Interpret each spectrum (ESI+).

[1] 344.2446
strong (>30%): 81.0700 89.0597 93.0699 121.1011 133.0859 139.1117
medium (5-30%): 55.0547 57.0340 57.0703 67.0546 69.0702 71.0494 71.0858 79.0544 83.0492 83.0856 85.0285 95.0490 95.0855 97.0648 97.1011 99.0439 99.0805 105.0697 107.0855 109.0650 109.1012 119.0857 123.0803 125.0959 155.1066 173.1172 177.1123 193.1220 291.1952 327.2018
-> C18H34NO5+; most likely C18H30O5 as [M+NH4]+. No structure assigned. (p = 0.93). RT = 3.8 min.
Assigned peaks: 55.0547 = C4H7+; 57.0340 = C3H5O+; 57.0703 = C4H9+; 67.0546 = C5H7+; 69.0702 = C5H9+; 71.0494 = C4H7O+; 71.0858 = C5H11+; 79.0544 = C6H7+; 81.0700 = C6H9+; 83.0492 = C5H7O+; 83.0856 = C6H11+; 85.0285 = C4H5O2+; 93.0699 = C7H9+; 95.0490 = C6H7O+; 95.0855 = C7H11+; 97.0648 = C6H9O+; 97.1011 = C7H13+; 99.0439 = C5H7O2+; 99.0805 = C6H11O+; 105.0697 = C8H9+; 107.0855 = C8H11+; 109.0650 = C7H9O+; 109.1012 = C8H13+; 119.0857 = C9H11+; 121.1011 = C9H13+; 123.0803 = C8H11O+; 125.0959 = C8H13O+; 139.1117 = C9H15O+; 155.1066 = C9H15O2+ loss of C9H19NO3; 173.1172 = C9H17O3+ loss of C9H17NO2; 291.1952 = C18H27O3+ loss of 2 H2O + NH3

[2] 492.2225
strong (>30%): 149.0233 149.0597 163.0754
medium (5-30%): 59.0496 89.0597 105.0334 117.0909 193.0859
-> C25H34NO9+; most likely C25H30O9 as [M+NH4]+. No structure assigned. Likely class: Benzene and substituted derivatives. (p = 0.94). RT = 3.8 min.
Assigned peaks: 59.0496 = C3H7O+; 89.0597 = C4H9O2+; 105.0334 = C7H5O+; 117.0909 = C6H13O2+; 149.0233 = C8H5O3+; 149.0597 = C9H9O2+; 163.0754 = C10H11O2+; 193.0859 = C11H13O3+

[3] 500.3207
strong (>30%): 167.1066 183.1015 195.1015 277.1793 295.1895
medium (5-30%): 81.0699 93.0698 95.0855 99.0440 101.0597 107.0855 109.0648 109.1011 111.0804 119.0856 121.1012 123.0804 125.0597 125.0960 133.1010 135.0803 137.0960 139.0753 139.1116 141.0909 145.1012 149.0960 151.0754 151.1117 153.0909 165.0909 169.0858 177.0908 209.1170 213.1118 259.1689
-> C26H46NO8+; most likely C26H42O8 as [M+NH4]+. No structure assigned. (p = 0.95). RT = 3.8 min.
Assigned peaks: 81.0699 = C6H9+; 93.0698 = C7H9+; 95.0855 = C7H11+; 99.0440 = C5H7O2+; 101.0597 = C5H9O2+; 107.0855 = C8H11+; 109.0648 = C7H9O+; 109.1011 = C8H13+; 111.0804 = C7H11O+; 119.0856 = C9H11+; 121.1012 = C9H13+; 123.0804 = C8H11O+; 125.0597 = C7H9O2+; 125.0960 = C8H13O+; 133.1010 = C10H13+; 135.0803 = C9H11O+; 137.0960 = C9H13O+; 139.0753 = C8H11O2+; 139.1116 = C9H15O+; 141.0909 = C8H13O2+; 145.1012 = C11H13+; 149.0960 = C10H13O+; 151.0754 = C9H11O2+; 151.1117 = C10H15O+; 153.0909 = C9H13O2+; 165.0909 = C10H13O2+; 167.1066 = C10H15O2+; 169.0858 = C9H13O3+; 177.0908 = C11H13O2+; 183.1015 = C10H15O3+; 195.1015 = C11H15O3+; 209.1170 = C12H17O3+; 213.1118 = C11H17O4+; 259.1689 = C17H23O2+; 277.1793 = C17H25O3+; 295.1895 = C17H27O4+

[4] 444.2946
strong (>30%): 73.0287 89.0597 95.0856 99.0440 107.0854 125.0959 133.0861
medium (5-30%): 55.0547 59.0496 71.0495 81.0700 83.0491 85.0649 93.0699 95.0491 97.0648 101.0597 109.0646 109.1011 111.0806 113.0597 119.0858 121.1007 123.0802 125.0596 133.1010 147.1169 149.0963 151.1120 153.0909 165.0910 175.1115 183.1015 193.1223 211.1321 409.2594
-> C23H42NO7+; most likely C23H38O7 as [M+NH4]+. No structure assigned. (p = 0.95). RT = 3.8 min.
Assigned peaks: 55.0547 = C4H7+; 59.0496 = C3H7O+; 71.0495 = C4H7O+; 73.0287 = C3H5O2+; 81.0700 = C6H9+; 83.0491 = C5H7O+; 85.0649 = C5H9O+; 89.0597 = C4H9O2+; 93.0699 = C7H9+; 95.0491 = C6H7O+; 95.0856 = C7H11+; 97.0648 = C6H9O+; 99.0440 = C5H7O2+; 101.0597 = C5H9O2+; 107.0854 = C8H11+; 109.0646 = C7H9O+; 109.1011 = C8H13+; 111.0806 = C7H11O+; 113.0597 = C6H9O2+; 119.0858 = C9H11+; 121.1007 = C9H13+; 123.0802 = C8H11O+; 125.0596 = C7H9O2+; 125.0959 = C8H13O+; 133.0861 = C6H13O3+; 133.1010 = C10H13+; 147.1169 = C11H15+; 149.0963 = C10H13O+; 151.1120 = C10H15O+; 153.0909 = C9H13O2+; 165.0910 = C10H13O2+; 175.1115 = C12H15O+; 183.1015 = C10H15O3+; 193.1223 = C12H17O2+; 211.1321 = C12H19O3+; 409.2594 = C23H37O6+ loss of H2O + NH3

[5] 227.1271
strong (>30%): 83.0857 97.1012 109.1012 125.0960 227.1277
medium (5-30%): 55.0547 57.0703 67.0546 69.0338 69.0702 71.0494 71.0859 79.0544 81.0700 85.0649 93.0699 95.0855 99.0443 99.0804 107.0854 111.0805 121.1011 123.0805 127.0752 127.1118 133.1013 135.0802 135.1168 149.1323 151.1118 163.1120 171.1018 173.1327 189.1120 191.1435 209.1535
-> Ion formula C12H19O4+; adduct and structure open. (p = 1.00). RT = 3.8 min.
Assigned peaks: 55.0547 = C4H7+ loss of C8H12O4; 57.0703 = C4H9+ loss of C8H10O4; 67.0546 = C5H7+ loss of C7H12O4; 69.0338 = C4H5O+ loss of C8H14O3; 69.0702 = C5H9+ loss of C7H10O4; 71.0494 = C4H7O+ loss of C8H12O3; 71.0859 = C5H11+ loss of C7H8O4; 79.0544 = C6H7+ loss of C6H12O4; 81.0700 = C6H9+ loss of C6H10O4; 83.0857 = C6H11+ loss of C6H8O4; 85.0649 = C5H9O+ loss of C7H10O3; 93.0699 = C7H9+ loss of C5H10O4; 95.0855 = C7H11+ loss of C5H8O4; 97.1012 = C7H13+ loss of C5H6O4; 99.0443 = C5H7O2+ loss of C7H12O2; 99.0804 = C6H11O+ loss of C6H8O3; 107.0854 = C8H11+ loss of C4H8O4; 109.1012 = C8H13+ loss of C4H6O4; 111.0805 = C7H11O+ loss of C5H8O3; 121.1011 = C9H13+ loss of C3H6O4; 123.0805 = C8H11O+ loss of C4H8O3; 125.0960 = C8H13O+ loss of C4H6O3; 127.0752 = C7H11O2+ loss of C5H8O2; 127.1118 = C8H15O+ loss of C4H4O3; 133.1013 = C10H13+ loss of C2H6O4; 135.0802 = C9H11O+ loss of C3H8O3; 135.1168 = C10H15+ loss of C2H4O4; 149.1323 = C11H17+ loss of CH2O4; 151.1118 = C10H15O+ loss of C2H4O3; 163.1120 = C11H15O+ loss of CH2O2 + H2O; 171.1018 = C9H15O3+ loss of C3H4O; 189.1120 = C9H17O4+ loss of C3H2; 227.1277 = C12H19O4+ (precursor)

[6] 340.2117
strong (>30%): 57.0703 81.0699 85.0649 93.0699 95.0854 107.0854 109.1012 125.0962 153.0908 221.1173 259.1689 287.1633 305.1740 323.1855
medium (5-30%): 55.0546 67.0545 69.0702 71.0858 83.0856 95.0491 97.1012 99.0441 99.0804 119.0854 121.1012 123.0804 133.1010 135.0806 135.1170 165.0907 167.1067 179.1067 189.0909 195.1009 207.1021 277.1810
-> C18H30NO5+; most likely C18H26O5 as [M+NH4]+. No structure assigned. (p = 0.96). RT = 3.9 min.
Assigned peaks: 55.0546 = C4H7+; 57.0703 = C4H9+; 67.0545 = C5H7+; 69.0702 = C5H9+; 71.0858 = C5H11+; 81.0699 = C6H9+; 83.0856 = C6H11+; 85.0649 = C5H9O+; 93.0699 = C7H9+; 95.0491 = C6H7O+; 95.0854 = C7H11+; 97.1012 = C7H13+; 99.0441 = C5H7O2+; 99.0804 = C6H11O+; 107.0854 = C8H11+; 109.1012 = C8H13+; 119.0854 = C9H11+; 121.1012 = C9H13+; 123.0804 = C8H11O+; 125.0962 = C8H13O+; 133.1010 = C10H13+; 135.0806 = C9H11O+; 135.1170 = C10H15+; 153.0908 = C9H13O2+ loss of C9H17NO3; 165.0907 = C10H13O2+ loss of C8H17NO3; 167.1067 = C10H15O2+ loss of C8H15NO3; 179.1067 = C11H15O2+ loss of C7H15NO3; 195.1009 = C11H15O3+ loss of C7H15NO2; 207.1021 = C12H15O3+ loss of C6H15NO2; 221.1173 = C13H17O3+ loss of C5H13NO2; 259.1689 = C17H23O2+ loss of CH7NO3; 277.1810 = C17H25O3+ loss of CH5NO2; 287.1633 = C18H23O3+ loss of 2 H2O + NH3; 305.1740 = C18H25O4+ loss of H2O + NH3; 323.1855 = C18H27O5+ loss of NH3

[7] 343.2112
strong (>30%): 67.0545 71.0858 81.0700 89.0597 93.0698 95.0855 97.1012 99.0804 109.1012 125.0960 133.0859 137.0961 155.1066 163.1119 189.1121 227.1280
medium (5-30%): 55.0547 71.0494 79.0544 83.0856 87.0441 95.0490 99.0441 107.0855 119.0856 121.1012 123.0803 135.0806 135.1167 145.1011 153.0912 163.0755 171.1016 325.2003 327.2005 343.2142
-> Ion formula C18H31O6+; adduct and structure open. (p = 0.96). RT = 3.9 min.
Assigned peaks: 55.0547 = C4H7+; 67.0545 = C5H7+; 71.0494 = C4H7O+; 71.0858 = C5H11+; 79.0544 = C6H7+; 81.0700 = C6H9+; 83.0856 = C6H11+; 87.0441 = C4H7O2+; 89.0597 = C4H9O2+; 93.0698 = C7H9+; 95.0490 = C6H7O+; 95.0855 = C7H11+; 97.1012 = C7H13+; 99.0441 = C5H7O2+; 99.0804 = C6H11O+; 107.0855 = C8H11+; 109.1012 = C8H13+; 119.0856 = C9H11+; 121.1012 = C9H13+; 123.0803 = C8H11O+; 125.0960 = C8H13O+; 133.0859 = C6H13O3+; 135.0806 = C9H11O+; 135.1167 = C10H15+; 137.0961 = C9H13O+; 145.1011 = C11H13+ loss of C7H18O6; 153.0912 = C9H13O2+ loss of C9H18O4; 155.1066 = C9H15O2+ loss of C9H16O4; 163.0755 = C10H11O2+ loss of C8H20O4; 163.1119 = C11H15O+ loss of C7H16O5; 171.1016 = C9H15O3+ loss of C9H16O3; 189.1121 = C9H17O4+ loss of C9H14O2; 227.1280 = C12H19O4+ loss of C6H12O2; 325.2003 = C18H29O5+ loss of H2O; 343.2142 = C18H31O6+ (precursor)

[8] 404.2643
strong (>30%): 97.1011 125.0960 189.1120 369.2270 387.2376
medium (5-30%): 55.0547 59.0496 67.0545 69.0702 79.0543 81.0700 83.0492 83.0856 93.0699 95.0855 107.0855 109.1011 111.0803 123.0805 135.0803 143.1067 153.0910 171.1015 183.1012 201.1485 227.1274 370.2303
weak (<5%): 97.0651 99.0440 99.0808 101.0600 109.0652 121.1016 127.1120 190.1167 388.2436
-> C20H38NO7+; most likely C20H34O7 as [M+NH4]+. No structure assigned. (p = 0.96). RT = 3.9 min.
Assigned peaks: 55.0547 = C4H7+; 59.0496 = C3H7O+; 67.0545 = C5H7+; 69.0702 = C5H9+; 79.0543 = C6H7+; 81.0700 = C6H9+; 83.0492 = C5H7O+; 83.0856 = C6H11+; 93.0699 = C7H9+; 95.0855 = C7H11+; 97.0651 = C6H9O+; 97.1011 = C7H13+; 99.0440 = C5H7O2+; 99.0808 = C6H11O+; 101.0600 = C5H9O2+; 107.0855 = C8H11+; 109.0652 = C7H9O+; 109.1011 = C8H13+; 111.0803 = C7H11O+; 121.1016 = C9H13+; 123.0805 = C8H11O+; 125.0960 = C8H13O+; 127.1120 = C8H15O+; 135.0803 = C9H11O+; 143.1067 = C8H15O2+; 153.0910 = C9H13O2+; 171.1015 = C9H15O3+; 183.1012 = C10H15O3+; 189.1120 = C9H17O4+; 201.1485 = C11H21O3+; 227.1274 = C12H19O4+ loss of C8H19NO3; 369.2270 = C20H33O6+ loss of H2O + NH3; 387.2376 = C20H35O7+ loss of NH3

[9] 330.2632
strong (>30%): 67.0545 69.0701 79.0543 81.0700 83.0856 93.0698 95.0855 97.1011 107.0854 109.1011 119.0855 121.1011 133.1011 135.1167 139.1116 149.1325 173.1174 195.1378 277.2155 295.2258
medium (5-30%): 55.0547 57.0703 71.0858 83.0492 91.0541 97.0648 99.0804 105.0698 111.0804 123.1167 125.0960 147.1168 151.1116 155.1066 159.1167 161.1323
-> C18H36NO4+; most likely C18H32O4 as [M+NH4]+. No structure assigned. (p = 0.99). RT = 3.9 min.
Assigned peaks: 55.0547 = C4H7+; 57.0703 = C4H9+; 67.0545 = C5H7+; 69.0701 = C5H9+; 71.0858 = C5H11+; 79.0543 = C6H7+; 81.0700 = C6H9+; 83.0492 = C5H7O+; 83.0856 = C6H11+; 91.0541 = C7H7+; 93.0698 = C7H9+; 95.0855 = C7H11+; 97.0648 = C6H9O+; 97.1011 = C7H13+; 99.0804 = C6H11O+; 105.0698 = C8H9+; 107.0854 = C8H11+; 109.1011 = C8H13+; 111.0804 = C7H11O+; 119.0855 = C9H11+; 121.1011 = C9H13+; 123.1167 = C9H15+; 125.0960 = C8H13O+; 133.1011 = C10H13+ loss of C8H23NO4; 135.1167 = C10H15+ loss of C8H21NO4; 139.1116 = C9H15O+ loss of C9H21NO3; 147.1168 = C11H15+ loss of C7H21NO4; 149.1325 = C11H17+ loss of C7H19NO4; 151.1116 = C10H15O+ loss of C8H21NO3; 155.1066 = C9H15O2+ loss of C9H21NO2; 159.1167 = C12H15+ loss of C6H21NO4; 161.1323 = C12H17+ loss of C6H19NO4; 173.1174 = C9H17O3+ loss of C9H19NO; 277.2155 = C18H29O2+ loss of 2 H2O + NH3; 295.2258 = C18H31O3+ loss of H2O + NH3

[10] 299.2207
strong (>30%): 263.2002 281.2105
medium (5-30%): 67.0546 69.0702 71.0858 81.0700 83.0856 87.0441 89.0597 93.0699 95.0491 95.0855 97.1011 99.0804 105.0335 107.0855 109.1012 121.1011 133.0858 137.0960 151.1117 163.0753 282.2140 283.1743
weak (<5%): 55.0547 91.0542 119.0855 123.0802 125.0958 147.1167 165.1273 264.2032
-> C17H31O4+; most likely C17H30O4 as [M+H]+. No structure assigned. (p = 0.84). RT = 3.9 min.
Assigned peaks: 55.0547 = C4H7+; 67.0546 = C5H7+; 69.0702 = C5H9+; 71.0858 = C5H11+; 81.0700 = C6H9+; 83.0856 = C6H11+; 87.0441 = C4H7O2+; 91.0542 = C7H7+; 93.0699 = C7H9+; 95.0491 = C6H7O+; 95.0855 = C7H11+; 97.1011 = C7H13+; 99.0804 = C6H11O+; 105.0335 = C7H5O+ loss of C10H26O3; 107.0855 = C8H11+ loss of C9H20O4; 109.1012 = C8H13+ loss of C9H18O4; 119.0855 = C9H11+ loss of C8H20O4; 121.1011 = C9H13+ loss of C8H18O4; 123.0802 = C8H11O+ loss of C9H20O3; 125.0958 = C8H13O+ loss of C9H18O3; 137.0960 = C9H13O+ loss of C8H18O3; 147.1167 = C11H15+ loss of C6H16O4; 151.1117 = C10H15O+ loss of C7H16O3; 163.0753 = C10H11O2+ loss of C7H20O2; 165.1273 = C11H17O+ loss of C6H14O3; 263.2002 = C17H27O2+ loss of 2 H2O; 281.2105 = C17H29O3+ loss of H2O

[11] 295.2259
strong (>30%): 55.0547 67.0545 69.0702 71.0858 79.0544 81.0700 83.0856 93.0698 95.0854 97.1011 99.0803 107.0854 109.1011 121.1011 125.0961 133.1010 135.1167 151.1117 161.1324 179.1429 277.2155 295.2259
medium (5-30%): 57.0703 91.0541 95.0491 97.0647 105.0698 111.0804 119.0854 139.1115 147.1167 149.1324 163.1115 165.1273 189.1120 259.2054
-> Ion formula C18H31O3+; adduct and structure open. (p = 1.00). RT = 3.9 min.
Assigned peaks: 55.0547 = C4H7+; 57.0703 = C4H9+; 67.0545 = C5H7+; 69.0702 = C5H9+; 71.0858 = C5H11+; 79.0544 = C6H7+; 81.0700 = C6H9+; 83.0856 = C6H11+; 91.0541 = C7H7+; 93.0698 = C7H9+; 95.0491 = C6H7O+; 95.0854 = C7H11+; 97.0647 = C6H9O+ loss of C12H22O2; 97.1011 = C7H13+ loss of C11H18O3; 99.0803 = C6H11O+ loss of C12H20O2; 105.0698 = C8H9+ loss of C10H22O3; 107.0854 = C8H11+ loss of C10H20O3; 109.1011 = C8H13+ loss of C10H18O3; 111.0804 = C7H11O+ loss of C11H20O2; 119.0854 = C9H11+ loss of C9H20O3; 121.1011 = C9H13+ loss of C9H18O3; 125.0961 = C8H13O+ loss of C10H18O2; 133.1010 = C10H13+ loss of C8H18O3; 135.1167 = C10H15+ loss of C8H16O3; 139.1115 = C9H15O+ loss of C9H16O2; 147.1167 = C11H15+ loss of C7H16O3; 149.1324 = C11H17+ loss of C7H14O3; 151.1117 = C10H15O+ loss of C8H16O2; 161.1324 = C12H17+ loss of C6H14O3; 163.1115 = C11H15O+ loss of C7H16O2; 165.1273 = C11H17O+ loss of C7H14O2; 179.1429 = C12H19O+ loss of C6H12O2; 259.2054 = C18H27O+ loss of 2 H2O; 277.2155 = C18H29O2+ loss of H2O; 295.2259 = C18H31O3+ (precursor)

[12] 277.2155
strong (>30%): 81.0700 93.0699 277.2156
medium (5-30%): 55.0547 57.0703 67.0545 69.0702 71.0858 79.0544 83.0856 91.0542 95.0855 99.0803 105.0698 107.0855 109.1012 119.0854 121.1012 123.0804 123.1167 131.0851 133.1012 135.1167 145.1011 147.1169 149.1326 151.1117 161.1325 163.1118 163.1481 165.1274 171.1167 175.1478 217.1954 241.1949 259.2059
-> Ion formula C18H29O2+; adduct and structure open. (p = 1.00). RT = 4.0 min.
Assigned peaks: 55.0547 = C4H7+; 57.0703 = C4H9+; 67.0545 = C5H7+; 69.0702 = C5H9+; 71.0858 = C5H11+; 79.0544 = C6H7+ loss of C12H22O2; 81.0700 = C6H9+ loss of C12H20O2; 83.0856 = C6H11+ loss of C12H18O2; 91.0542 = C7H7+ loss of C11H22O2; 93.0699 = C7H9+ loss of C11H20O2; 95.0855 = C7H11+ loss of C11H18O2; 99.0803 = C6H11O+ loss of C12H18O; 105.0698 = C8H9+ loss of C10H20O2; 107.0855 = C8H11+ loss of C10H18O2; 109.1012 = C8H13+ loss of C10H16O2; 119.0854 = C9H11+ loss of C9H18O2; 121.1012 = C9H13+ loss of C9H16O2; 123.0804 = C8H11O+ loss of C10H18O; 123.1167 = C9H15+ loss of C9H14O2; 131.0851 = C10H11+ loss of C8H18O2; 133.1012 = C10H13+ loss of C8H16O2; 135.1167 = C10H15+ loss of C8H14O2; 145.1011 = C11H13+ loss of C7H16O2; 147.1169 = C11H15+ loss of C7H14O2; 149.1326 = C11H17+ loss of C7H12O2; 151.1117 = C10H15O+ loss of C8H14O; 161.1325 = C12H17+ loss of C6H12O2; 163.1118 = C11H15O+ loss of C7H14O; 163.1481 = C12H19+ loss of C6H10O2; 165.1274 = C11H17O+ loss of C7H12O; 175.1478 = C13H19+ loss of C5H10O2; 217.1954 = C16H25+ loss of C2H4O2; 241.1949 = C18H25+ loss of 2 H2O; 259.2059 = C18H27O+ loss of H2O; 277.2156 = C18H29O2+ (precursor)

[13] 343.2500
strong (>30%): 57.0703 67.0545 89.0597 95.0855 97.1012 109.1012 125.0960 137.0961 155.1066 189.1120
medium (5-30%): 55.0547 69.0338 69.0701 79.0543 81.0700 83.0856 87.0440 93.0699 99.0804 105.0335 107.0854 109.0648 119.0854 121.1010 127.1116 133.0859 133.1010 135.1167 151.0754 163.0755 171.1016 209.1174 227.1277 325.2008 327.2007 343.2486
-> Ion formula C19H35O5+; adduct and structure open. (p = 1.00). RT = 4.0 min.
Assigned peaks: 55.0547 = C4H7+; 57.0703 = C4H9+; 67.0545 = C5H7+; 69.0338 = C4H5O+; 69.0701 = C5H9+; 79.0543 = C6H7+; 81.0700 = C6H9+; 83.0856 = C6H11+; 87.0440 = C4H7O2+; 93.0699 = C7H9+; 95.0855 = C7H11+; 97.1012 = C7H13+; 99.0804 = C6H11O+; 105.0335 = C7H5O+; 107.0854 = C8H11+; 109.0648 = C7H9O+; 109.1012 = C8H13+; 119.0854 = C9H11+; 121.1010 = C9H13+; 125.0960 = C8H13O+; 127.1116 = C8H15O+; 133.1010 = C10H13+; 135.1167 = C10H15+; 137.0961 = C9H13O+; 151.0754 = C9H11O2+ loss of C10H24O3; 155.1066 = C9H15O2+ loss of C10H20O3; 163.0755 = C10H11O2+ loss of C9H24O3; 171.1016 = C9H15O3+ loss of C10H20O2; 189.1120 = C9H17O4+ loss of C10H18O; 227.1277 = C12H19O4+ loss of C7H16O; 343.2486 = C19H35O5+ (precursor)

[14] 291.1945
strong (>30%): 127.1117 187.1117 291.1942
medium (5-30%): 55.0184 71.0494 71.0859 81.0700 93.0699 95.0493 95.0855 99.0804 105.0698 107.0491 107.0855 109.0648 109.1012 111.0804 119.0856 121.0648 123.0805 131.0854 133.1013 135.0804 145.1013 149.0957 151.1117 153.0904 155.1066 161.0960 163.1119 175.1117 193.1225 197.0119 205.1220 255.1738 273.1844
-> Ion formula C18H27O3+; adduct and structure open. (p = 1.00). RT = 4.0 min.
Assigned peaks: 55.0184 = C3H3O+; 71.0494 = C4H7O+; 71.0859 = C5H11+; 81.0700 = C6H9+; 93.0699 = C7H9+ loss of C11H18O3; 95.0493 = C6H7O+ loss of C12H20O2; 95.0855 = C7H11+ loss of C11H16O3; 99.0804 = C6H11O+ loss of C12H16O2; 105.0698 = C8H9+ loss of C10H18O3; 107.0491 = C7H7O+ loss of C11H20O2; 107.0855 = C8H11+ loss of C10H16O3; 109.0648 = C7H9O+ loss of C11H18O2; 109.1012 = C8H13+ loss of C10H14O3; 111.0804 = C7H11O+ loss of C11H16O2; 119.0856 = C9H11+ loss of C9H16O3; 121.0648 = C8H9O+ loss of C10H18O2; 123.0805 = C8H11O+ loss of C10H16O2; 127.1117 = C8H15O+ loss of C10H12O2; 131.0854 = C10H11+ loss of C8H16O3; 133.1013 = C10H13+ loss of C8H14O3; 135.0804 = C9H11O+ loss of C9H16O2; 145.1013 = C11H13+ loss of C7H14O3; 149.0957 = C10H13O+ loss of C8H14O2; 151.1117 = C10H15O+ loss of C8H12O2; 153.0904 = C9H13O2+ loss of C9H14O; 155.1066 = C9H15O2+ loss of C9H12O; 161.0960 = C11H13O+ loss of C7H14O2; 163.1119 = C11H15O+ loss of C7H12O2; 175.1117 = C12H15O+ loss of C6H12O2; 187.1117 = C13H15O+ loss of C5H12O2; 193.1225 = C12H17O2+ loss of C6H10O; 205.1220 = C13H17O2+ loss of C5H10O; 255.1738 = C18H23O+ loss of 2 H2O; 273.1844 = C18H25O2+ loss of H2O; 291.1942 = C18H27O3+ (precursor)

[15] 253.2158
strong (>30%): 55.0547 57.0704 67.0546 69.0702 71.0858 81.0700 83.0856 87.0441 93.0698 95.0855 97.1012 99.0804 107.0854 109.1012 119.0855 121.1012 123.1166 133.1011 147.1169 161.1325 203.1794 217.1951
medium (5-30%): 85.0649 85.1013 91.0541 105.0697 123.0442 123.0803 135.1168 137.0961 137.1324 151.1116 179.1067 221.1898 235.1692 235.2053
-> Ion formula C16H29O2+; adduct and structure open. (p = 1.00). RT = 4.1 min.
Assigned peaks: 55.0547 = C4H7+ loss of C12H22O2; 57.0704 = C4H9+ loss of C12H20O2; 67.0546 = C5H7+ loss of C11H22O2; 69.0702 = C5H9+ loss of C11H20O2; 71.0858 = C5H11+ loss of C11H18O2; 81.0700 = C6H9+ loss of C10H20O2; 83.0856 = C6H11+ loss of C10H18O2; 85.0649 = C5H9O+ loss of C11H20O; 85.1013 = C6H13+ loss of C10H16O2; 87.0441 = C4H7O2+ loss of C12H22; 91.0541 = C7H7+ loss of C9H22O2; 93.0698 = C7H9+ loss of C9H20O2; 95.0855 = C7H11+ loss of C9H18O2; 97.1012 = C7H13+ loss of C9H16O2; 99.0804 = C6H11O+ loss of C10H18O; 105.0697 = C8H9+ loss of C8H20O2; 107.0854 = C8H11+ loss of C8H18O2; 109.1012 = C8H13+ loss of C8H16O2; 119.0855 = C9H11+ loss of C7H18O2; 121.1012 = C9H13+ loss of C7H16O2; 123.0803 = C8H11O+ loss of C8H18O; 123.1166 = C9H15+ loss of C7H14O2; 133.1011 = C10H13+ loss of C6H16O2; 135.1168 = C10H15+ loss of C6H14O2; 137.0961 = C9H13O+ loss of C7H16O; 137.1324 = C10H17+ loss of C6H12O2; 151.1116 = C10H15O+ loss of C6H14O; 203.1794 = C15H23+ loss of CH6O2; 217.1951 = C16H25+ loss of 2 H2O; 221.1898 = C15H25O+ loss of CH4O; 235.2053 = C16H27O+ loss of H2O

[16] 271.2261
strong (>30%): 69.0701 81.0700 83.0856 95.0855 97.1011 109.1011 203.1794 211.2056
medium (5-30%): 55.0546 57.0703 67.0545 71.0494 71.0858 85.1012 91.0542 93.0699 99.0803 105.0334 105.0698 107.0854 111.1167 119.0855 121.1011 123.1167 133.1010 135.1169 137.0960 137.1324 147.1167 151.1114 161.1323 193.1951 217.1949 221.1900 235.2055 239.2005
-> C16H31O3+; most likely C16H30O3 as [M+H]+. No structure assigned. Likely class: Fatty Acyls. (p = 0.94). RT = 4.1 min.
Assigned peaks: 55.0546 = C4H7+; 57.0703 = C4H9+; 67.0545 = C5H7+; 69.0701 = C5H9+; 71.0494 = C4H7O+; 71.0858 = C5H11+; 81.0700 = C6H9+ loss of C10H22O3; 83.0856 = C6H11+ loss of C10H20O3; 85.1012 = C6H13+ loss of C10H18O3; 91.0542 = C7H7+ loss of C9H24O3; 93.0699 = C7H9+ loss of C9H22O3; 95.0855 = C7H11+ loss of C9H20O3; 97.1011 = C7H13+ loss of C9H18O3; 99.0803 = C6H11O+ loss of C10H20O2; 105.0698 = C8H9+ loss of C8H22O3; 107.0854 = C8H11+ loss of C8H20O3; 109.1011 = C8H13+ loss of C8H18O3; 111.1167 = C8H15+ loss of C8H16O3; 119.0855 = C9H11+ loss of C7H20O3; 121.1011 = C9H13+ loss of C7H18O3; 123.1167 = C9H15+ loss of C7H16O3; 133.1010 = C10H13+ loss of C6H18O3; 135.1169 = C10H15+ loss of C6H16O3; 137.0960 = C9H13O+ loss of C7H18O2; 137.1324 = C10H17+ loss of C6H14O3; 147.1167 = C11H15+ loss of C5H16O3; 193.1951 = C14H25+ loss of C2H6O3; 203.1794 = C15H23+ loss of CH8O3; 211.2056 = C14H27O+ loss of C2H4O2; 217.1949 = C16H25+ loss of 3 H2O; 221.1900 = C15H25O+ loss of CH6O2; 235.2055 = C16H27O+ loss of 2 H2O; 239.2005 = C15H27O2+ loss of CH4O

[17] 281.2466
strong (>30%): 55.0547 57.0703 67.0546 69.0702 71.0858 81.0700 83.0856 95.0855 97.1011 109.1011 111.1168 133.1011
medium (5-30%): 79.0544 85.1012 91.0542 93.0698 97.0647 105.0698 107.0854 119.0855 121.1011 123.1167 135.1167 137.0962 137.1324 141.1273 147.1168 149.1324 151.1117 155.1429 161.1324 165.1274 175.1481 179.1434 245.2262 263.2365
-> Ion formula C18H33O2+; adduct and structure open. Likely class: Fatty Acyls. (p = 1.00). RT = 4.1 min.
Assigned peaks: 55.0547 = C4H7+; 57.0703 = C4H9+; 67.0546 = C5H7+; 69.0702 = C5H9+; 71.0858 = C5H11+; 79.0544 = C6H7+; 81.0700 = C6H9+; 83.0856 = C6H11+ loss of C12H22O2; 85.1012 = C6H13+ loss of C12H20O2; 91.0542 = C7H7+ loss of C11H26O2; 93.0698 = C7H9+ loss of C11H24O2; 95.0855 = C7H11+ loss of C11H22O2; 97.0647 = C6H9O+ loss of C12H24O; 97.1011 = C7H13+ loss of C11H20O2; 105.0698 = C8H9+ loss of C10H24O2; 107.0854 = C8H11+ loss of C10H22O2; 109.1011 = C8H13+ loss of C10H20O2; 111.1168 = C8H15+ loss of C10H18O2; 119.0855 = C9H11+ loss of C9H22O2; 121.1011 = C9H13+ loss of C9H20O2; 123.1167 = C9H15+ loss of C9H18O2; 133.1011 = C10H13+ loss of C8H20O2; 135.1167 = C10H15+ loss of C8H18O2; 137.0962 = C9H13O+ loss of C9H20O; 137.1324 = C10H17+ loss of C8H16O2; 141.1273 = C9H17O+ loss of C9H16O; 147.1168 = C11H15+ loss of C7H18O2; 149.1324 = C11H17+ loss of C7H16O2; 151.1117 = C10H15O+ loss of C8H18O; 155.1429 = C10H19O+ loss of C8H14O; 165.1274 = C11H17O+ loss of C7H16O; 179.1434 = C12H19O+ loss of C6H14O; 245.2262 = C18H29+ loss of 2 H2O; 263.2365 = C18H31O+ loss of H2O

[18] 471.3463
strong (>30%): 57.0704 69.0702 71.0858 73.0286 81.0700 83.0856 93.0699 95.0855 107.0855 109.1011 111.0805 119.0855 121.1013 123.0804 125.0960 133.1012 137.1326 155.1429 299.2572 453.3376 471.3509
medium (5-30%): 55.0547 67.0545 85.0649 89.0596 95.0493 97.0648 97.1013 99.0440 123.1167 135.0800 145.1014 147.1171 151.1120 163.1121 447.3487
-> Ion formula C30H47O4+; adduct and structure open. (p = 0.99). RT = 4.1 min.
Assigned peaks: 55.0547 = C4H7+; 57.0704 = C4H9+; 67.0545 = C5H7+; 69.0702 = C5H9+; 71.0858 = C5H11+; 73.0286 = C3H5O2+; 81.0700 = C6H9+; 83.0856 = C6H11+; 85.0649 = C5H9O+; 93.0699 = C7H9+; 95.0493 = C6H7O+; 95.0855 = C7H11+; 97.0648 = C6H9O+; 97.1013 = C7H13+; 99.0440 = C5H7O2+; 107.0855 = C8H11+; 109.1011 = C8H13+; 111.0805 = C7H11O+; 119.0855 = C9H11+; 121.1013 = C9H13+; 123.0804 = C8H11O+; 123.1167 = C9H15+; 125.0960 = C8H13O+; 133.1012 = C10H13+; 135.0800 = C9H11O+; 137.1326 = C10H17+; 145.1014 = C11H13+; 147.1171 = C11H15+; 151.1120 = C10H15O+; 155.1429 = C10H19O+; 163.1121 = C11H15O+; 299.2572 = C18H35O3+ loss of C12H12O; 453.3376 = C30H45O3+ loss of H2O; 471.3509 = C30H47O4+ (precursor)

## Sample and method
Source given for the study: environmental samples
MS platform: Q Exactive
Preparation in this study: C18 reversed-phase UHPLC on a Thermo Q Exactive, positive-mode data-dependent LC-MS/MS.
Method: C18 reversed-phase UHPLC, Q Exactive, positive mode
Data set: EMP 500 Metabolomics
Accession: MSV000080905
